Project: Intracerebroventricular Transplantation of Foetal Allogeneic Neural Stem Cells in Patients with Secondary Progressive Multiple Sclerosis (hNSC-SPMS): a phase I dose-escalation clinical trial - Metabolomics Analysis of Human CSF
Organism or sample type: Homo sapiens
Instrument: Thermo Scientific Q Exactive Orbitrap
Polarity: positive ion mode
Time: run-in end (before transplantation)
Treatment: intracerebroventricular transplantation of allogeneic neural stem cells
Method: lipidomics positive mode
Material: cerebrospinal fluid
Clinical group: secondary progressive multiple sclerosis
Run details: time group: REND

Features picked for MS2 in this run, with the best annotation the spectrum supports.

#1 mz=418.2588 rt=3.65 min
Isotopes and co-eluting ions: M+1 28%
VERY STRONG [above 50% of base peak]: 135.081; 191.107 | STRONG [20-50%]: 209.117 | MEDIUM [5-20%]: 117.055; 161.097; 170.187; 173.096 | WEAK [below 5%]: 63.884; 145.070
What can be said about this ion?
The ion is C24H36NO5+. Likely class: Benzene and substituted derivatives. Estimated probability 1.00.
Assigned peaks: 117.055 C5H9O3+; 135.081 C9H11O+; 161.097 C11H13O+; 173.096 C12H13O+; 191.107 C12H15O2+; 209.117 C12H17O3+

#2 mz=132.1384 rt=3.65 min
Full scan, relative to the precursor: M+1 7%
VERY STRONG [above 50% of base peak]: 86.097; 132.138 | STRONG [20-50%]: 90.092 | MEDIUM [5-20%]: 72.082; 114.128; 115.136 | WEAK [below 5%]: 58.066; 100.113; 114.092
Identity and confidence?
The ion is C7H18NO+. Likely class: Organonitrogen compounds. Estimated probability 1.00.
Assigned peaks: 58.066 C3H8N+ (C4H10O lost); 72.082 C4H10N+ (C3H8O lost); 86.097 C5H12N+ (C2H6O lost); 90.092 C4H12NO+ (C3H6 lost); 100.113 C6H14N+ (CH4O lost); 114.128 C7H16N+ (H2O lost); 132.138 precursor

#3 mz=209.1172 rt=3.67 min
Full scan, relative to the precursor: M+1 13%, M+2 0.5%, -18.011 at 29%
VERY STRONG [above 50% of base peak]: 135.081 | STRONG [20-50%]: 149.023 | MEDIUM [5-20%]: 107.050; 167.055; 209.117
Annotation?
The ion is C12H17O3+. Possibly formed in the source. Estimated probability 0.99.
Assigned peaks: 107.050 C7H7O+ (C5H10O2 lost); 135.081 C9H11O+ (C3H6O2 lost); 209.117 precursor

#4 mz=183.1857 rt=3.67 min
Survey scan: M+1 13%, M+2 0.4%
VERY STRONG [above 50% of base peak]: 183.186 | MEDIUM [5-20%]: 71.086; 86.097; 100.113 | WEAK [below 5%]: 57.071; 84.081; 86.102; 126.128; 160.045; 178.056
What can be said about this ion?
The ion is C11H23N2+. Estimated probability 0.99.
Assigned peaks: 57.071 C4H9+ (C7H14N2 lost); 71.086 C5H11+ (C6H12N2 lost); 84.081 C5H10N+ (C6H13N lost); 86.097 C5H12N+ (C6H11N lost); 100.113 C6H14N+ (C5H9N lost); 126.128 C8H16N+ (C3H7N lost); 183.186 precursor

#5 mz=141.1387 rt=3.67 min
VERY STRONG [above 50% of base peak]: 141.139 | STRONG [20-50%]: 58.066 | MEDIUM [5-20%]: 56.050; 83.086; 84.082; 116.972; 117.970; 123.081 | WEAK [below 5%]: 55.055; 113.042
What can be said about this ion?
The ion is C8H17N2+. Estimated probability 1.00.
Assigned peaks: 55.055 C4H7+ (C4H10N2 lost); 56.050 C3H6N+ (C5H11N lost); 58.066 C3H8N+ (C5H9N lost); 83.086 C6H11+ (C2H6N2 lost); 84.082 C5H10N+ (C3H7N lost); 141.139 precursor

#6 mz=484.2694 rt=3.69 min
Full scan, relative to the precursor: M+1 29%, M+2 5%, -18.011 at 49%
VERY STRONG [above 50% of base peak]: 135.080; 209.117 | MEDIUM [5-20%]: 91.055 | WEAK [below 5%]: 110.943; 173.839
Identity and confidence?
Likely formula C28H34O6 ([M+NH4]+, ion C28H38NO6+). Likely class: Benzene and substituted derivatives. Estimated probability 0.99.
Assigned peaks: 91.055 C7H7+; 135.080 C9H11O+; 209.117 C12H17O3+
Structure candidates for C28H34O6 [M+NH4]+, most likely first: CC(C)(c1ccc(OCC(O)CO)cc1)c1ccc(OCC(O)COCc2ccccc2)cc1 (in silico): 0.22; other: 0.78

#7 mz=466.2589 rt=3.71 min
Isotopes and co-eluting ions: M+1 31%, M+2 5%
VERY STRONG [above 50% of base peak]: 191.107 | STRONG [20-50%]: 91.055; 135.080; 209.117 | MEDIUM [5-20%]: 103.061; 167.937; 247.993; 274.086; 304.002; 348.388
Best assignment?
Likely formula C28H32O5 ([M+NH4]+, ion C28H36NO5+). Likely class: Benzene and substituted derivatives. Estimated probability 0.90.
Assigned peaks: 91.055 C7H7+; 135.080 C9H11O+; 191.107 C12H15O2+; 209.117 C12H17O3+
Structure candidates for C28H32O5 [M+NH4]+, most likely first: CC(C)(c1ccc(OCC(O)COCc2ccccc2)cc1)c1ccc(OCC2CO2)cc1 (in silico): 0.19; other: 0.81

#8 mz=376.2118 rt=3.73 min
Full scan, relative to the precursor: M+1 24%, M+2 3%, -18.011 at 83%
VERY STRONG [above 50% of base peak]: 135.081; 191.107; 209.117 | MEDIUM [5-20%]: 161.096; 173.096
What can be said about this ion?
Bisphenol A (2,3-dihydroxypropyl) glycidyl ether, C21H26O5, [M+NH4]+, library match (level 2). SMILES CC(C)(c1ccc(OCC(O)CO)cc1)c1ccc(OCC2CO2)cc1.
Assigned peaks: 135.081 C9H11O+; 161.096 C11H13O+; 173.096 C12H13O+; 191.107 C12H15O2+ (C9H15NO3 lost); 209.117 C12H17O3+ (C9H13NO2 lost)

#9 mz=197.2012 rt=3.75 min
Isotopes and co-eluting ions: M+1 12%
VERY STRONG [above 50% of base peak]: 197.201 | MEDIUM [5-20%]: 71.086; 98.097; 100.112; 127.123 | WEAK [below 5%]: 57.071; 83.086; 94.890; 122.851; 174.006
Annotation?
The ion is C12H25N2+. Estimated probability 0.99.
Assigned peaks: 57.071 C4H9+ (C8H16N2 lost); 71.086 C5H11+ (C7H14N2 lost); 83.086 C6H11+ (C6H14N2 lost); 98.097 C6H12N+ (C6H13N lost); 100.112 C6H14N+ (C6H11N lost); 127.123 C7H15N2+ (C5H10 lost); 197.201 precursor

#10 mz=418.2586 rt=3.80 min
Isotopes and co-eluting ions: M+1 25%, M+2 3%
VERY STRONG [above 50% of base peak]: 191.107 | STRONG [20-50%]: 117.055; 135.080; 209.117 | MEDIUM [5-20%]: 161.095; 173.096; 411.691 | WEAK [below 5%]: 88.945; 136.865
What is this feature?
Likely formula C24H32O5 ([M+NH4]+, ion C24H36NO5+). Likely class: Benzene and substituted derivatives. Estimated probability 0.99.
Assigned peaks: 117.055 C5H9O3+; 135.080 C9H11O+; 173.096 C12H13O+; 191.107 C12H15O2+; 209.117 C12H17O3+
Structure candidates for C24H32O5 [M+NH4]+, most likely first: CCCOCC(O)COc1ccc(C(C)(C)c2ccc(OCC3CO3)cc2)cc1: 0.27; CC(C)OCC(O)COc1ccc(C(C)(C)c2ccc(OCC3CO3)cc2)cc1 (in silico): 0.16; other: 0.57

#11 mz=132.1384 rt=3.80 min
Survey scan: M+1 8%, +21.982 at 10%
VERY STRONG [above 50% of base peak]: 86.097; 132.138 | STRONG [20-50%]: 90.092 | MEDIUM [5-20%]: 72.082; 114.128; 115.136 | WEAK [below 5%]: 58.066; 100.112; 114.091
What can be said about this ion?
The ion is C7H18NO+. Likely class: Organonitrogen compounds. Estimated probability 1.00.
Assigned peaks: 58.066 C3H8N+ (C4H10O lost); 72.082 C4H10N+ (C3H8O lost); 86.097 C5H12N+ (C2H6O lost); 90.092 C4H12NO+ (C3H6 lost); 100.112 C6H14N+ (CH4O lost); 114.128 C7H16N+ (H2O lost); 132.138 precursor

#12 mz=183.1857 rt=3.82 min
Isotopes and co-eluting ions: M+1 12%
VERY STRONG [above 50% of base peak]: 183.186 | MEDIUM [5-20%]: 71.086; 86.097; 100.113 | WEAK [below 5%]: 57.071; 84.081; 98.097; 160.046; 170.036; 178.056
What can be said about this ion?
The ion is C11H23N2+. Estimated probability 0.99.
Assigned peaks: 57.071 C4H9+ (C7H14N2 lost); 71.086 C5H11+ (C6H12N2 lost); 84.081 C5H10N+ (C6H13N lost); 86.097 C5H12N+ (C6H11N lost); 98.097 C6H12N+ (C5H11N lost); 100.113 C6H14N+ (C5H9N lost); 183.186 precursor

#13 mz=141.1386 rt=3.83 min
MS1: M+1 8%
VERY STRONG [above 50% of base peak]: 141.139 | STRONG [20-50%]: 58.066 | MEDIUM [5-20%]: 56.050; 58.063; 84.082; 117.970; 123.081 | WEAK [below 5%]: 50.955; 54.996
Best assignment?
The ion is C8H17N2+. Estimated probability 0.96.
Assigned peaks: 56.050 C3H6N+ (C5H11N lost); 58.066 C3H8N+ (C5H9N lost); 84.082 C5H10N+ (C3H7N lost); 141.139 precursor

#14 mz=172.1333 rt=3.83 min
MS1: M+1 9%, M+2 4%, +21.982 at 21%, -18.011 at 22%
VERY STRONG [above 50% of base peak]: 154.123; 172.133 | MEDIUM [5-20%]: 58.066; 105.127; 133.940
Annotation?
The ion is C9H18NO2+. Estimated probability 0.99.
Assigned peaks: 58.066 C3H8N+ (C6H10O2 lost); 154.123 C9H16NO+ (H2O lost); 172.133 precursor

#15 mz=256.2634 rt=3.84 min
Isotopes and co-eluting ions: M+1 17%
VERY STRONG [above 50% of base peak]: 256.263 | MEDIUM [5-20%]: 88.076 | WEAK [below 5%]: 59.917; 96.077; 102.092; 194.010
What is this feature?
The ion is C16H34NO+. Estimated probability 0.97.
Assigned peaks: 88.076 C4H10NO+ (C12H24 lost); 102.092 C5H12NO+ (C11H22 lost); 256.263 precursor
Structure candidates for C16H33NO [M+H]+, most likely first: 4-Dodecylmorpholine, CCCCCCCCCCCCN1CCOCC1: 0.46; Palmitamide, CCCCCCCCCCCCCCCC(N)=O: 0.05; other: 0.49

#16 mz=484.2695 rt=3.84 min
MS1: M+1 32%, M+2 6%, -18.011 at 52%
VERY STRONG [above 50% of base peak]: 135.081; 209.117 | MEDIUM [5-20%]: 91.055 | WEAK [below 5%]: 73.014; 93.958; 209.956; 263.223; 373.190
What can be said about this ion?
Likely formula C28H34O6 ([M+NH4]+, ion C28H38NO6+). Likely class: Benzene and substituted derivatives. Estimated probability 0.98.
Assigned peaks: 91.055 C7H7+; 135.081 C9H11O+; 209.117 C12H17O3+; 263.223 C14H31O4+
Structure candidates for C28H34O6 [M+NH4]+, most likely first: CC(C)(c1ccc(OCC(O)CO)cc1)c1ccc(OCC(O)COCc2ccccc2)cc1 (in silico): 0.22; other: 0.78

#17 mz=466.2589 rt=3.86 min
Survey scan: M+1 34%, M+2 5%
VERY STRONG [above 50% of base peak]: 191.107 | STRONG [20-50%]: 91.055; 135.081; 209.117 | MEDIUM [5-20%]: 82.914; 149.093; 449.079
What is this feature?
Likely formula C28H32O5 ([M+NH4]+, ion C28H36NO5+). Likely class: Benzene and substituted derivatives. Estimated probability 0.92.
Assigned peaks: 91.055 C7H7+; 135.081 C9H11O+; 191.107 C12H15O2+; 209.117 C12H17O3+
Structure candidates for C28H32O5 [M+NH4]+, most likely first: CC(C)(c1ccc(OCC(O)COCc2ccccc2)cc1)c1ccc(OCC2CO2)cc1 (in silico): 0.19; other: 0.81

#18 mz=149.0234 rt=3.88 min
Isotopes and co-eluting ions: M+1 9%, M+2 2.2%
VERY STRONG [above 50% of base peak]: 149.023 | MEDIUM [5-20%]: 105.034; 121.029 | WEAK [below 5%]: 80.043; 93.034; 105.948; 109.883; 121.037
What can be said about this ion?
The ion is C8H5O3+. Possibly formed in the source. Estimated probability 1.00.
Assigned peaks: 93.034 C6H5O+ (C2O2 lost); 105.034 C7H5O+ (CO2 lost); 121.029 C7H5O2+ (CO lost); 149.023 precursor

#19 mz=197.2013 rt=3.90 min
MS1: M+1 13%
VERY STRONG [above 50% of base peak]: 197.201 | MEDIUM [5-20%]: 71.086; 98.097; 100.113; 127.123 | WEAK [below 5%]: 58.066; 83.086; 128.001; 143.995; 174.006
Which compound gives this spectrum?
The ion is C12H25N2+. Estimated probability 0.99.
Assigned peaks: 58.066 C3H8N+ (C9H17N lost); 71.086 C5H11+ (C7H14N2 lost); 83.086 C6H11+ (C6H14N2 lost); 98.097 C6H12N+ (C6H13N lost); 100.113 C6H14N+ (C6H11N lost); 127.123 C7H15N2+ (C5H10 lost); 197.201 precursor

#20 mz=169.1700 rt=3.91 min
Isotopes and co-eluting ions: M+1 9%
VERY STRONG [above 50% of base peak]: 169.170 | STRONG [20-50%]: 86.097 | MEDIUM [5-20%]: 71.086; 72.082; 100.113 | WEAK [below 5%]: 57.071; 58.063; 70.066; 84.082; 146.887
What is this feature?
The ion is C10H21N2+. Estimated probability 0.99.
Assigned peaks: 57.071 C4H9+ (C6H12N2 lost); 70.066 C4H8N+ (C6H13N lost); 71.086 C5H11+ (C5H10N2 lost); 72.082 C4H10N+ (C6H11N lost); 84.082 C5H10N+ (C5H11N lost); 86.097 C5H12N+ (C5H9N lost); 100.113 C6H14N+ (C4H7N lost); 169.170 precursor
